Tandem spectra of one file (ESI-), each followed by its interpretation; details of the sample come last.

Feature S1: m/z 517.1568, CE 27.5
[517.1558, 10%] C22H29O14- (precursor), [355.0881, 19%] C12H19O12-, [338.0815, 3%], [337.0776, 49%] C12H17O11-, [235.0455, 29%] C8H11O8-, [193.0347, 100%] C6H9O7-, [175.0393, 11%] C10H7O3-, [175.0239, 6%], [160.0151, 7%], [157.0133, 4%], [138.0187, 3%], [134.0362, 5%], [131.0336, 6%], [113.0233, 39%], [103.0025, 10%], [101.0232, 9%], [99.0076, 7%], [97.0286, 5%] C5H5O2-, [95.0126, 7%], [89.0232, 9%], [87.0074, 7%], [85.0283, 36%], [75.0075, 20%], [73.0282, 7%], [72.9918, 26%], [71.0126, 26%], [59.0125, 22%], [57.0333, 6%].
What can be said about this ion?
Ion C22H29O14-, likely [M-H]- of C22H30O14; structure open.

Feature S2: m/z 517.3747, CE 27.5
[444.3405, 6%], [443.3378, 41%] C25H47O6-, [426.3310, 3%], [425.3272, 27%] C25H45O5-, [370.3040, 7%], [369.3010, 58%] C22H41O4-, [352.2940, 6%], [351.2903, 55%] C22H39O3-, [308.3037, 11%], [307.3006, 100%] C21H39O-, [305.2852, 2%], [281.2486, 16%] C18H33O2-, [253.0931, 2%], [91.0388, 70%], [89.0232, 19%], [72.9920, 2%], [71.0126, 8%], [59.0125, 28%], [58.0047, 2%].
Annotation?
Ion formula C28H53O8-; adduct and structure open. Likely class: Glycerolipids.

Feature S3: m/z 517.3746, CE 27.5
[444.3423, 5%], [443.3382, 41%] C25H47O6-, [426.3302, 3%], [425.3275, 27%] C25H45O5-, [370.3035, 5%], [369.3011, 57%] C22H41O4-, [352.2934, 5%], [351.2906, 53%] C22H39O3-, [308.3044, 12%], [307.3007, 100%] C21H39O-, [91.0389, 68%], [89.0232, 17%], [72.9917, 2%], [71.0126, 6%], [70.9018, 2%], [59.0125, 27%], [58.0045, 2%].
What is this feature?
Ion formula C28H53O8-; adduct and structure open. Likely class: Glycerolipids.

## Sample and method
Organism listed for the study: Albizia julibrissin
Instrument: Q Exactive
Data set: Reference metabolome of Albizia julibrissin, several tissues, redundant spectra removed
